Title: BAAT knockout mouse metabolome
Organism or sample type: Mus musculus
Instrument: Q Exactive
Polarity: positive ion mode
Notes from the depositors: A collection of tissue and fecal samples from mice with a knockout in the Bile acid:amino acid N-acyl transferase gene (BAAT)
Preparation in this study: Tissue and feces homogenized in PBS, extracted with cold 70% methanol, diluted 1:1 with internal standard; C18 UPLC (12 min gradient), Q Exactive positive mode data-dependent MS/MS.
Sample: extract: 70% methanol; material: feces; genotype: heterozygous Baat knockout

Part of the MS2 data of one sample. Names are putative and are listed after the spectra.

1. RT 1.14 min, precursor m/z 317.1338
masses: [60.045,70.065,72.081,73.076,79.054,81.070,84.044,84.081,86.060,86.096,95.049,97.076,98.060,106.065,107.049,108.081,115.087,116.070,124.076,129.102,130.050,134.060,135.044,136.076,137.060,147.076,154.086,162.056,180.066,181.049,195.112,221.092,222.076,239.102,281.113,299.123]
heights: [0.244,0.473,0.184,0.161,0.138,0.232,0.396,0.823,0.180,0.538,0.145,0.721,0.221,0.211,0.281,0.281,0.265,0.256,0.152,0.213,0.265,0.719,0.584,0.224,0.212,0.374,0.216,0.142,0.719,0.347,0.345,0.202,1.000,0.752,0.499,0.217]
label: ["C2H6NO+","C4H8N+","C4H10N+","C3H9N2+","C6H7+","C6H9+","C4H6NO+","C5H10N+","C4H8NO+","C5H12N+","C6H7O+","C5H9N2+","C5H8NO+","C7H8N+","C7H7O+","C7H10N+","C5H11N2O+","C5H10NO2+","C7H10NO+","C6H13N2O+","C5H8NO3+","C8H8NO+","C8H7O2+","C8H10NO+","C8H9O2+","C5H11N2O3+","C8H12NO2+","C9H8NO2+","C9H10NO3+","C9H9O4+","C10H15N2O2+","C11H13N2O3+ loss of C2H8O4","C11H12NO4+ loss of C2H9NO3","C11H15N2O4+ loss of C2H6O3","C13H17N2O5+ loss of 2 H2O","C13H19N2O6+ loss of H2O"]
2. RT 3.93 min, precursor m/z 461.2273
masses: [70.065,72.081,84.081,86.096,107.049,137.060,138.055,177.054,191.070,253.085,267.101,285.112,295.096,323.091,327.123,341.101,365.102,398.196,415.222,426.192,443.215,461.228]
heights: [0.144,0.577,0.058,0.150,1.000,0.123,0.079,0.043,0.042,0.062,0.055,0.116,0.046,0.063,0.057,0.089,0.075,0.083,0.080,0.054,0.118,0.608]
label: ["C4H8N+","C4H10N+","C5H10N+","C5H12N+","C7H7O+","C8H9O2+","C7H8NO2+","C10H9O3+","C11H11O3+","C16H13O3+","C17H15O3+","C17H17O4+",null,null,"C19H19O5+",null,null,"C23H28NO5+ loss of CH5NO2","C23H31N2O5+ loss of CH2O2","C24H28NO6+ loss of H2O + NH3",null,"C24H33N2O7+ precursor"]
3. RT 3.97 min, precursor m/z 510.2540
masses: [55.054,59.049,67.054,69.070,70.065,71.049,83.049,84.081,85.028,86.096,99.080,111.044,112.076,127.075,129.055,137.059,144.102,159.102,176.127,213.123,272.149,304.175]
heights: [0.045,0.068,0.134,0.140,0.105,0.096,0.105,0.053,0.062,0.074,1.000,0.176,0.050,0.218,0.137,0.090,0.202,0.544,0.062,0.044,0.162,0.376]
label: ["C4H7+","C3H7O+","C5H7+","C5H9+",null,"C4H7O+","C5H7O+",null,"C4H5O2+",null,"C6H11O+","C6H7O2+",null,"C7H11O2+","C6H9O3+","C8H9O2+",null,"C8H15O3+","C8H18NO3+",null,"C13H22NO5+","C14H26NO6+"]
4. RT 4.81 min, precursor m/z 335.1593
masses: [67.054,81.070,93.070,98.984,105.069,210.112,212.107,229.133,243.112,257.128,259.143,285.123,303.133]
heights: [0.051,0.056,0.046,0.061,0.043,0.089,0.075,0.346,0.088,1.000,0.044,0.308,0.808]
label: ["C5H7+","C6H9+","C7H9+",null,"C8H9+","C11H16NO3+","C14H14NO+","C14H17N2O+","C14H15N2O2+ loss of C3H8O3","C15H17N2O2+ loss of C2H6O3","C15H19N2O2+ loss of C2H4O3","C16H17N2O3+ loss of CH6O2","C16H19N2O4+ loss of CH4O"]
5. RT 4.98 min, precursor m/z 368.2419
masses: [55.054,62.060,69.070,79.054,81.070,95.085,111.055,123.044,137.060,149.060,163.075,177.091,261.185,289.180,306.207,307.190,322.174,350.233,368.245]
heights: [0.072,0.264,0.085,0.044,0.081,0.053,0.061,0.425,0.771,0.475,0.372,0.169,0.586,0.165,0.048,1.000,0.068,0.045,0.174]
label: ["C4H7+","C2H8NO+","C5H9+","C6H7+","C6H9+","C7H11+",null,"C7H7O2+","C8H9O2+","C9H9O2+","C10H11O2+","C11H13O2+","C17H25O2+","C18H25O3+ loss of C2H9NO2","C18H28NO3+ loss of C2H6O2","C18H27O4+ loss of C2H7NO",null,"C20H32NO4+ loss of H2O","C20H34NO5+ precursor"]
6. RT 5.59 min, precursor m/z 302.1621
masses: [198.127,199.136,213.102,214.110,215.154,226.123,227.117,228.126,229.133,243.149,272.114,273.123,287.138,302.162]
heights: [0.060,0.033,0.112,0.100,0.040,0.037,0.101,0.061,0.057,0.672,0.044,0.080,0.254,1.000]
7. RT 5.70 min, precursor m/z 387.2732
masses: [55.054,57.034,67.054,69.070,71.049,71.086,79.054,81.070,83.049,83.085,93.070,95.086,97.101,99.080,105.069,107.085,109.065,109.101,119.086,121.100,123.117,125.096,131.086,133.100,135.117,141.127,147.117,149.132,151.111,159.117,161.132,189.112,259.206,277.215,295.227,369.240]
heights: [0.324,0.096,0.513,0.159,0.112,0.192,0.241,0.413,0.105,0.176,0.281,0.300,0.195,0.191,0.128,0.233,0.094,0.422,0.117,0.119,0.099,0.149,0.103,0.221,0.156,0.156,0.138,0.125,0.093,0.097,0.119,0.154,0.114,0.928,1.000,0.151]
label: ["C4H7+","C3H5O+","C5H7+","C5H9+","C4H7O+",null,"C6H7+","C6H9+",null,"C6H11+","C7H9+","C7H11+","C7H13+","C6H11O+","C8H9+","C8H11+",null,"C8H13+","C9H11+","C9H13+","C9H15+",null,"C10H11+","C10H13+","C10H15+",null,"C11H15+","C11H17+",null,"C12H15+","C12H17+",null,null,"C18H29O2+","C18H31O3+ loss of C3H8O3",null]
8. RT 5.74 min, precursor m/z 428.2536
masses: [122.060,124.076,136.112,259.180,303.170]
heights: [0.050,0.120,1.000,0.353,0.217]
label: ["C7H8NO+","C7H10NO+","C9H14N+","C16H23N2O+","C17H23N2O3+"]
9. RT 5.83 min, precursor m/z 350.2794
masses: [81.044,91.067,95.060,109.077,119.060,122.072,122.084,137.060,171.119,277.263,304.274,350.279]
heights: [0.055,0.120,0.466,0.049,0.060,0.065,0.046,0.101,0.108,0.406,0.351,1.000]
label: ["C4H5N2+",null,"C5H7N2+","C6H9N2+","C7H7N2+","C6H8N3+",null,"C8H9O2+",null,"C18H33N2+ loss of C2H3NO2","C19H34N3+ loss of CH2O2","C20H36N3O2+ precursor"]
10. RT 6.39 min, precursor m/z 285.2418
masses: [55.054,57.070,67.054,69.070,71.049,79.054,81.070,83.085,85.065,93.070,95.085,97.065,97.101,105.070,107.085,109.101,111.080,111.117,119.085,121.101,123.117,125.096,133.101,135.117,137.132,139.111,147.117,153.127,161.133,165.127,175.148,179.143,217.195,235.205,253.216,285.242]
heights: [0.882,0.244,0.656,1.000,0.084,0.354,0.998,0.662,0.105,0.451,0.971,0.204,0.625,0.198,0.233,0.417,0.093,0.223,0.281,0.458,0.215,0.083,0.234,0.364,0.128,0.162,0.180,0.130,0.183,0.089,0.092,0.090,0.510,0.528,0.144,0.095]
label: ["C4H7+","C4H9+","C5H7+","C5H9+","C4H7O+","C6H7+","C6H9+","C6H11+","C5H9O+","C7H9+","C7H11+","C6H9O+","C7H13+",null,"C8H11+","C8H13+","C7H11O+","C8H15+",null,"C9H13+","C9H15+","C8H13O+",null,"C10H15+","C10H17+","C9H15O+",null,"C10H17O+",null,null,null,null,null,null,null,"C17H33O3+ precursor"]
11. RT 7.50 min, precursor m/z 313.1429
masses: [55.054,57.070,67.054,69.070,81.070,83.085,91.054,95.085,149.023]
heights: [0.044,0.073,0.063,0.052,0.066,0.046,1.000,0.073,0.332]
label: ["C4H7+","C4H9+","C5H7+","C5H9+","C6H9+","C6H11+","C7H7+","C7H11+","C8H5O3+"]
12. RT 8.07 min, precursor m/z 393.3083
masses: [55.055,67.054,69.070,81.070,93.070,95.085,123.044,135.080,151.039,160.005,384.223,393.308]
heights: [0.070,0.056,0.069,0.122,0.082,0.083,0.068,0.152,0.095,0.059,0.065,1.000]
label: ["C4H7+","C5H7+","C5H9+","C6H9+","C7H9+","C7H11+","C7H7O2+","C9H11O+",null,null,null,"C21H42N2NaO3+ precursor"]
13. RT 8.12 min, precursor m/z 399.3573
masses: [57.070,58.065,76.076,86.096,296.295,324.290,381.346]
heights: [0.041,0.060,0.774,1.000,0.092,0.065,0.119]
label: ["C4H9+","C3H8N+","C3H10NO+","C5H12N+","C19H38NO+","C20H38NO2+ loss of C3H9NO","C23H45N2O2+ loss of H2O"]

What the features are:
1 (317.1338): Likely formula C13H20N2O7 ([M+H]+, ion C13H21N2O7+).
Candidates, with the chance of each: 5,7-Di-N-acetyl-legionaminic acid, CC(=O)NC(C(C)O)C1OC(O)(C(=O)O)CC(O)C1NC(C)=O as [M+H-H2O]+ (13%); CC(=O)NC(C(C)O)C1OC(C(=O)O)=CC(O)C1NC(C)=O as [M+H]+ (in silico) (10%); none of these (77%)
2 (461.2273): Level 4: C24H32N2O7 | [M+H]+.
3 (510.2540): Formula only (level 4): ion C22H40NO12+; adduct uncertain.
4 (335.1593): Likely formula C17H22N2O5 ([M+H]+, ion C17H23N2O5+).
5 (368.2419): Tentative composition C20H34NO5+.
6 (302.1621): Unknown.
7 (387.2732): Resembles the [M+H]+ spectrum of MG 18:3 (m/z 353.2686); the precursor differs by +H2O2. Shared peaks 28, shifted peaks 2. Likely C21H38O6, observed as [M+H]+. The formula is firmer than the structure.
8 (428.2536): Best formula C24H33N3O4 as [M+H]+; not identified further.
9 (350.2794): Likely formula C20H35N3O2 ([M+H]+, ion C20H36N3O2+). Class: Carboxylic acids and derivatives.
10 (285.2418): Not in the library, but it fragments like FA 16:1 offset by +30.0106 = +CH2O. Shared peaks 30, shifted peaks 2. Formula C17H32O3, [M+H]+. The link is tentative.
11 (313.1429): [M+H]+ of C19H20O4: Benzyl butyl phthalate, CCCCOC(=O)c1ccccc1C(=O)OCc1ccccc1, or an isomer much like it. Class: Benzene and substituted derivatives.
Candidates for C19H20O4 [M+H]+, with the chance of each: Benzyl butyl phthalate, CCCCOC(=O)c1ccccc1C(=O)OCc1ccccc1 (90%); none of these (10%)
12 (393.3083): Likely formula C21H42N2O3 ([M+Na]+, ion C21H42N2NaO3+). Class: Carboxylic acids and derivatives. Another ion of the same compound would help confirm this.
13 (399.3573): Likely formula C23H46N2O3 ([M+H]+, ion C23H47N2O3+). Class: Carboxylic acids and derivatives.
